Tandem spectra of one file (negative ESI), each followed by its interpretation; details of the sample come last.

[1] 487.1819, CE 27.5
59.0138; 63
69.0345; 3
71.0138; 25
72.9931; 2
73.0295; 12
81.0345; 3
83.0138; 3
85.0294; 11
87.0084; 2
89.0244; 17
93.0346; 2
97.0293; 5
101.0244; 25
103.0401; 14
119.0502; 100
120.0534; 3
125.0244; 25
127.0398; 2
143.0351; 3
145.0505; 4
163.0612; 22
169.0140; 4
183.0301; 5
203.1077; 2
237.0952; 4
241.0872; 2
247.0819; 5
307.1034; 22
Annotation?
Composition C22H31O12-; not identified further. Confidence 1.00.
Fragment ions: 59.0138: C2H3O2- | 71.0138: C3H3O2- | 73.0295: C3H5O2- | 85.0294: C4H5O2- | 89.0244: C3H5O3- | 97.0293: C5H5O2- | 101.0244: C4H5O3- | 103.0401: C4H7O3- | 119.0502: C8H7O- | 125.0244: C6H5O3- | 145.0505: C6H9O4- | 163.0612: C6H11O5- | 183.0301: C8H7O5- | 247.0819: C10H15O7- | 307.1034: C12H19O9-

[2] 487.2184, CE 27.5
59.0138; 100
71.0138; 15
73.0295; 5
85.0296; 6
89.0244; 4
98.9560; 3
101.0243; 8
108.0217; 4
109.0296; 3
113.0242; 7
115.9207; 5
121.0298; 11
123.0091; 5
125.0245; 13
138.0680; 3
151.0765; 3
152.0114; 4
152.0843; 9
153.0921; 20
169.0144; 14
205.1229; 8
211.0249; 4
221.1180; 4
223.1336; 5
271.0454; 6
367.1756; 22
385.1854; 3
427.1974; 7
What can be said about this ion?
Composition C23H35O11-; not identified further. Confidence 0.98.
Fragment ions: 59.0138: C2H3O2- | 71.0138: C3H3O2- | 73.0295: C3H5O2- | 85.0296: C4H5O2- | 101.0243: C4H5O3- | 113.0242: C5H5O3- | 121.0298: C7H5O2- | 125.0245: C6H5O3- | 153.0921: C9H13O2- | 169.0144: C7H5O5- | 205.1229: C13H17O2- | 223.1336: C13H19O3- | 271.0454: C11H11O8- | 367.1756: C19H27O7- | 427.1974: C21H31O9- loss of C2H4O2

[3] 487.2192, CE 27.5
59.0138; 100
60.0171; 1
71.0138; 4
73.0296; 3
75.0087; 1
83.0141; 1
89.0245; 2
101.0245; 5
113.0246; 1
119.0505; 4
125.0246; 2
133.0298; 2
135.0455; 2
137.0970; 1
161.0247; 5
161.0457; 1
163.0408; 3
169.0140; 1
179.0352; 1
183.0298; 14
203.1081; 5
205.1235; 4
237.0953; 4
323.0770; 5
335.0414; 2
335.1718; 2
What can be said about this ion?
Ion formula probably C23H35O11-. Confidence 0.83.
Fragment ions: 59.0138: C2H3O2- | 71.0138: C3H3O2- | 101.0245: C4H5O3- | 119.0505: C8H7O- | 161.0247: C9H5O3- | 183.0298: C8H7O5- | 203.1081: C13H15O2-

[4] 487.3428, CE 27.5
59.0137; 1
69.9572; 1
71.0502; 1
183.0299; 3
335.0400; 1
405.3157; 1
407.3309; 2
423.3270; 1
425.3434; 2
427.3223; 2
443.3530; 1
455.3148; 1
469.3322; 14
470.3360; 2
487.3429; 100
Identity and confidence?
Composition C30H47O5-; not identified further. Confidence 1.00.
Fragment ions: 59.0137: C2H3O2- | 71.0502: C4H7O- | 183.0299: C8H7O5- | 423.3270: C29H43O2- loss of CH2O2 + H2O | 425.3434: C29H45O2- loss of CH2O3 | 427.3223: C28H43O3- loss of C2H4O2 | 443.3530: C29H47O3- loss of CO2 | 469.3322: C30H45O4- loss of H2O | 487.3429: C30H47O5- (precursor)

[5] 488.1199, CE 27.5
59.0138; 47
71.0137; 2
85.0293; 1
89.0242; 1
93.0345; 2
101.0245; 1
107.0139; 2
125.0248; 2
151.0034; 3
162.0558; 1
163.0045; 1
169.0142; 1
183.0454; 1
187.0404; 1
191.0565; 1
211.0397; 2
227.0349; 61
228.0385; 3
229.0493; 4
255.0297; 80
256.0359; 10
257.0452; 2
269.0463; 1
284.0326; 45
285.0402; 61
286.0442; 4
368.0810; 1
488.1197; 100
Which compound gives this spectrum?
Ion C23H22NO11-, likely [M-H]- of C23H23NO11; structure open. Confidence 0.99.
Structure candidates for C23H23NO11 [M-H]-, most likely first: CC(=O)NC1C(Oc2c(-c3ccc(O)cc3)oc3cc(O)cc(O)c3c2=O)OC(CO)C(O)C1O (in silico) (0.23) | none of these (0.77)
Fragment ions: 59.0138: C2H3O2- | 227.0349: C13H7O4- | 284.0326: C15H8O6-• | 285.0402: C15H9O6- | 488.1197: C23H22NO11- (precursor)

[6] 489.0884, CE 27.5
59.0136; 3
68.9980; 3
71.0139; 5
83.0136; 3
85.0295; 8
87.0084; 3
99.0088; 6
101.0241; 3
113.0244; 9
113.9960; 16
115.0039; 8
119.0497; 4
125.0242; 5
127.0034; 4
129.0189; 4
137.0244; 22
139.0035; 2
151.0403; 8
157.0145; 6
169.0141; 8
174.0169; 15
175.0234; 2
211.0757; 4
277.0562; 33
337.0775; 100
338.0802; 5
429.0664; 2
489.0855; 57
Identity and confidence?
Unknown.

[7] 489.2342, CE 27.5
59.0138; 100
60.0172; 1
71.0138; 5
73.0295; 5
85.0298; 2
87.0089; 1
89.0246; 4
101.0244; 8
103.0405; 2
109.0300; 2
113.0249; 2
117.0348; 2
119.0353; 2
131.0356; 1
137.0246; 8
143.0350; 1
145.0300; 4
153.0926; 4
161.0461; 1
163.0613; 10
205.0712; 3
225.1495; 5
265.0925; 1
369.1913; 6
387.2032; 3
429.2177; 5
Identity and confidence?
Composition C23H37O11-; not identified further. Confidence 0.92.
Fragment ions: 59.0138: C2H3O2- | 71.0138: C3H3O2- | 73.0295: C3H5O2- | 101.0244: C4H5O3- | 137.0246: C7H5O3- | 145.0300: C9H5O2- | 163.0613: C6H11O5- | 225.1495: C13H21O3- | 369.1913: C19H29O7-

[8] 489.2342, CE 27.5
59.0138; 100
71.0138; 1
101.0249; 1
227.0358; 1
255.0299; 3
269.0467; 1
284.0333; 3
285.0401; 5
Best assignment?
Composition C23H37O11-; not identified further. Confidence 0.92.
Fragment ions: 59.0138: C2H3O2-

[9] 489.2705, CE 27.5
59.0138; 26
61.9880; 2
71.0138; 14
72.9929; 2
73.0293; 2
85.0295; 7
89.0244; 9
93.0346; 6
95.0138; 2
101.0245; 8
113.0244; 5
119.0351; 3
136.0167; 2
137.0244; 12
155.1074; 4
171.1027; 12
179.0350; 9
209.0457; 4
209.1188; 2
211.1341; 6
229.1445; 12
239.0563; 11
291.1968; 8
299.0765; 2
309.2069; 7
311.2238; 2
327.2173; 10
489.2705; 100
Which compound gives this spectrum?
Ion C24H41O10-, likely [M-H]- of C24H42O10; structure open. Confidence 0.96.
Structure candidates for C24H42O10 [M-H]-, most likely first: CCC=CCC(O)C(C=CC(O)CCCCCCCC(=O)O)OC1OC(CO)C(O)C(O)C1O (in silico) (0.13) | none of these (0.87)
Fragment ions: 59.0138: C2H3O2- | 71.0138: C3H3O2- | 72.9929: C2HO3- | 73.0293: C3H5O2- | 85.0295: C4H5O2- | 89.0244: C3H5O3- | 93.0346: C6H5O- | 95.0138: C5H3O2- | 101.0245: C4H5O3- | 113.0244: C5H5O3- | 119.0351: C4H7O4- | 137.0244: C7H5O3- | 155.1074: C9H15O2- | 171.1027: C9H15O3- | 179.0350: C9H7O4- | 209.0457: C10H9O5- | 209.1188: C12H17O3- | 211.1341: C12H19O3- | 229.1445: C12H21O4- | 239.0563: C11H11O6- | 291.1968: C18H27O3- | 309.2069: C18H29O4- | 311.2238: C18H31O4- | 327.2173: C18H31O5- | 489.2705: C24H41O10- (precursor)

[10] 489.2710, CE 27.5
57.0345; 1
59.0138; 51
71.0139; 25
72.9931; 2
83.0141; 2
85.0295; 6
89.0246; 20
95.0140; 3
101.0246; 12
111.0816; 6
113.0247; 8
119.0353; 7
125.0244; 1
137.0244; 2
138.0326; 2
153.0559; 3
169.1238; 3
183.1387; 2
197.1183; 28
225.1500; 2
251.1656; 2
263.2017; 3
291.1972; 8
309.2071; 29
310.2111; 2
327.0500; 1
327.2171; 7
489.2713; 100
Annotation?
Ion C24H41O10-, likely [M-H]- of C24H42O10; structure open. Confidence 0.96.
Structure candidates for C24H42O10 [M-H]-, most likely first: CCC=CCC(OC1OC(CO)C(O)C(O)C1O)C(O)C=CC(O)CCCCCCCC(=O)O (in silico) (0.12) | none of these (0.88)
Fragment ions: 59.0138: C2H3O2- | 71.0139: C3H3O2- | 72.9931: C2HO3- | 83.0141: C4H3O2- | 85.0295: C4H5O2- | 89.0246: C3H5O3- | 95.0140: C5H3O2- | 101.0246: C4H5O3- | 111.0816: C7H11O- | 113.0247: C5H5O3- | 119.0353: C4H7O4- | 153.0559: C8H9O3- | 169.1238: C10H17O2- | 197.1183: C11H17O3- | 251.1656: C15H23O3- | 263.2017: C17H27O2- | 291.1972: C18H27O3- | 309.2071: C18H29O4- | 327.2171: C18H31O5- | 489.2713: C24H41O10- (precursor)

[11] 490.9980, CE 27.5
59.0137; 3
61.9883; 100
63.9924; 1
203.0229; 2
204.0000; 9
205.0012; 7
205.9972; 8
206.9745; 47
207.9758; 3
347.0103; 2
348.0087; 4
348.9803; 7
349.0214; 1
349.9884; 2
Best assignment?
No confident match or formula.

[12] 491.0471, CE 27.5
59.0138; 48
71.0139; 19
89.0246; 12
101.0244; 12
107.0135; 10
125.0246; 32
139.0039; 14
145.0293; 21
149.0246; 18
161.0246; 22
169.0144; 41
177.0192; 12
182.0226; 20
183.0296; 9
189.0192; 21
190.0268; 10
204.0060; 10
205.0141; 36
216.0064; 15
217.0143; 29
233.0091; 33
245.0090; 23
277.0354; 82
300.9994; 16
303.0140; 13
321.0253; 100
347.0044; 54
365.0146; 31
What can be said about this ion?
Formula C21H16O14 ([M-H]-), rings plus double bonds: 14. No structure assigned.
Fragment ions: 59.0138: C2H3O2- | 71.0139: C3H3O2- | 89.0246: C3H5O3- | 101.0244: C4H5O3- | 125.0246: C6H5O3- | 145.0293: C9H5O2- | 149.0246: C8H5O3- | 161.0246: C9H5O3- | 169.0144: C7H5O5- | 177.0192: C9H5O4- | 182.0226: C8H6O5-• | 183.0296: C8H7O5- | 190.0268: C10H6O4-• | 277.0354: C13H9O7- | 321.0253: C14H9O9- | 365.0146: C15H9O11-

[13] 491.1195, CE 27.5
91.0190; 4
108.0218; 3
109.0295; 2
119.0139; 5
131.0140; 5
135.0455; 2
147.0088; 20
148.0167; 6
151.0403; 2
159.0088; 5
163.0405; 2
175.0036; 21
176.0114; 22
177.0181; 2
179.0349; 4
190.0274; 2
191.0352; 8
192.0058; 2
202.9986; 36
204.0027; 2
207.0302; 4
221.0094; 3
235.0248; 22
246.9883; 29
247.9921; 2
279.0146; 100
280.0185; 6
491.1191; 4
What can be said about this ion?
Ion C23H23O12-, likely [M-H]- of C23H24O12; structure open. Confidence 0.86.
Fragment ions: 191.0352: C10H7O4- | 207.0302: C10H7O5- | 235.0248: C11H7O6- | 279.0146: C12H7O8- | 491.1191: C23H23O12- (precursor)

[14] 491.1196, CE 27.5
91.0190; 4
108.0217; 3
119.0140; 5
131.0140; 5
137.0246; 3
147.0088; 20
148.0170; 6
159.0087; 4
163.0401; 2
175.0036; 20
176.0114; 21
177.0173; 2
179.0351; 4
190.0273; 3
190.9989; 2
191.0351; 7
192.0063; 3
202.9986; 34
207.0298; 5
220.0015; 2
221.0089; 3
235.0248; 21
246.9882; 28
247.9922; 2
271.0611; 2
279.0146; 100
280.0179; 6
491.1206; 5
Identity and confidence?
Ion C23H23O12-, likely [M-H]- of C23H24O12; structure open. Confidence 0.86.
Fragment ions: 191.0351: C10H7O4- | 207.0298: C10H7O5- | 235.0248: C11H7O6- | 279.0146: C12H7O8- | 491.1206: C23H23O12- (precursor)

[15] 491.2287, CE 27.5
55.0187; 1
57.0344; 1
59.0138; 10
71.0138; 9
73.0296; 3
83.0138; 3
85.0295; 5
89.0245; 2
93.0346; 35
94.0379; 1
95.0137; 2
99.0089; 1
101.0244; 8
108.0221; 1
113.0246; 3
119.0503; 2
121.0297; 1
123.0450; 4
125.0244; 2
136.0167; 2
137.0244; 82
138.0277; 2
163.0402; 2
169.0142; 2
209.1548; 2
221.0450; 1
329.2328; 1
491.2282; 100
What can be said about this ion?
Ion C26H35O9-, likely [M-H]- of C26H36O9; structure open. Confidence 0.98.
Fragment ions: 59.0138: C2H3O2- | 71.0138: C3H3O2- | 85.0295: C4H5O2- | 93.0346: C6H5O- | 101.0244: C4H5O3- | 123.0450: C7H7O2- | 137.0244: C7H5O3- | 491.2282: C26H35O9- (precursor)

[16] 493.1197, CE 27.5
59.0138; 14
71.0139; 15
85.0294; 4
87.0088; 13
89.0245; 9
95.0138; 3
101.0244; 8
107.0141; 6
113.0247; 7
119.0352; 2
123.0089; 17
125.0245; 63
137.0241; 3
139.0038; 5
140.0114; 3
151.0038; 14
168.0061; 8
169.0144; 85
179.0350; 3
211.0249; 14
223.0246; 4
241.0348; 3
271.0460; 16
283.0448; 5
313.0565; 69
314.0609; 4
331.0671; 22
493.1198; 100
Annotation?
Composition C19H25O15-; not identified further. Confidence 1.00.
Fragment ions: 59.0138: C2H3O2- | 71.0139: C3H3O2- | 85.0294: C4H5O2- | 87.0088: C3H3O3- | 89.0245: C3H5O3- | 101.0244: C4H5O3- | 113.0247: C5H5O3- | 125.0245: C6H5O3- | 169.0144: C7H5O5- | 211.0249: C9H7O6- | 223.0246: C10H7O6- | 271.0460: C11H11O8- | 313.0565: C13H13O9- | 331.0671: C13H15O10- | 493.1198: C19H25O15- (precursor)

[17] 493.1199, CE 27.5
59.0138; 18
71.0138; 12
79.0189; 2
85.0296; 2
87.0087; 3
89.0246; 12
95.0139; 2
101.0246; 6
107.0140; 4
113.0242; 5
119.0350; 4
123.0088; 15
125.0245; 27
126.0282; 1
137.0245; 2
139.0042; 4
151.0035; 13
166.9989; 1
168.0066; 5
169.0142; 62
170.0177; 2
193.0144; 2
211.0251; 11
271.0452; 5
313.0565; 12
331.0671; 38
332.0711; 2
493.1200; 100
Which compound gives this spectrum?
Composition C19H25O15-; not identified further. Confidence 1.00.
Fragment ions: 59.0138: C2H3O2- | 71.0138: C3H3O2- | 85.0296: C4H5O2- | 87.0087: C3H3O3- | 89.0246: C3H5O3- | 101.0246: C4H5O3- | 113.0242: C5H5O3- | 119.0350: C4H7O4- | 125.0245: C6H5O3- | 169.0142: C7H5O5- | 211.0251: C9H7O6- | 313.0565: C13H13O9- | 331.0671: C13H15O10- | 493.1200: C19H25O15- (precursor)

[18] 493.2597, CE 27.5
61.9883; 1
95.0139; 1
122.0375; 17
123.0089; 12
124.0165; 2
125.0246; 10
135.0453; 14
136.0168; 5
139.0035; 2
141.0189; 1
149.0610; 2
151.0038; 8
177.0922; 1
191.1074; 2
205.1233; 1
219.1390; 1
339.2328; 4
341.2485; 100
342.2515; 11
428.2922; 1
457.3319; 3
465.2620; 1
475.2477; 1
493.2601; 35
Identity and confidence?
Ion formula probably C30H37O6-. Confidence 0.89.
Fragment ions: 122.0375: C7H6O2-• | 125.0246: C6H5O3- | 135.0453: C8H7O2- | 339.2328: C23H31O2- | 341.2485: C23H33O2- | 493.2601: C30H37O6- (precursor)

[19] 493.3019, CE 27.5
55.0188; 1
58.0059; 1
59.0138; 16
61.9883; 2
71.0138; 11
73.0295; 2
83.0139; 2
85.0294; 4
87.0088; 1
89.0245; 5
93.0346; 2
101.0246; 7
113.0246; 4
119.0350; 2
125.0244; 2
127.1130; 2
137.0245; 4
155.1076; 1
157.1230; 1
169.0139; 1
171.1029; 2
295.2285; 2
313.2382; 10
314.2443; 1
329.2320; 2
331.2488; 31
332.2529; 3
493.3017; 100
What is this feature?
Ion C24H45O10-, likely [M-H]- of C24H46O10; structure open. Confidence 0.99.
Fragment ions: 59.0138: C2H3O2- | 71.0138: C3H3O2- | 73.0295: C3H5O2- | 83.0139: C4H3O2- | 85.0294: C4H5O2- | 89.0245: C3H5O3- | 93.0346: C6H5O- | 101.0246: C4H5O3- | 113.0246: C5H5O3- | 119.0350: C4H7O4- | 125.0244: C6H5O3- | 127.1130: C8H15O- | 137.0245: C7H5O3- | 169.0139: C7H5O5- | 171.1029: C9H15O3- | 295.2285: C18H31O3- | 313.2382: C18H33O4- | 331.2488: C18H35O5- | 493.3017: C24H45O10- (precursor)

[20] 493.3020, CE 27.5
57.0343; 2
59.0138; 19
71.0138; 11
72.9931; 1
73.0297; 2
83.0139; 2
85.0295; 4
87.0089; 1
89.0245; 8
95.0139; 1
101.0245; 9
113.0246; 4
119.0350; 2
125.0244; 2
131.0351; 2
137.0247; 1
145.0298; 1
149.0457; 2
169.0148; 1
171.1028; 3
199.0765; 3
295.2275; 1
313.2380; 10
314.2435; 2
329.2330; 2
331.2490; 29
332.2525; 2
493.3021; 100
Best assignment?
Composition C24H45O10-; not identified further. Confidence 1.00.
Fragment ions: 57.0343: C3H5O- | 59.0138: C2H3O2- | 71.0138: C3H3O2- | 72.9931: C2HO3- | 73.0297: C3H5O2- | 83.0139: C4H3O2- | 85.0295: C4H5O2- | 87.0089: C3H3O3- | 89.0245: C3H5O3- | 95.0139: C5H3O2- | 101.0245: C4H5O3- | 113.0246: C5H5O3- | 119.0350: C4H7O4- | 125.0244: C6H5O3- | 131.0351: C5H7O4- | 137.0247: C7H5O3- | 145.0298: C9H5O2- | 149.0457: C5H9O5- | 169.0148: C7H5O5- | 171.1028: C9H15O3- | 199.0765: C13H11O2- | 295.2275: C18H31O3- | 313.2380: C18H33O4- | 329.2330: C18H33O5- | 331.2490: C18H35O5- | 493.3021: C24H45O10- (precursor)

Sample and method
Species named by the depositors: Toxicodendron succedaneum
Instrument: Q Exactive
Study: Reference metabolome of Toxicodendron succedaneum, several tissues, redundant spectra removed
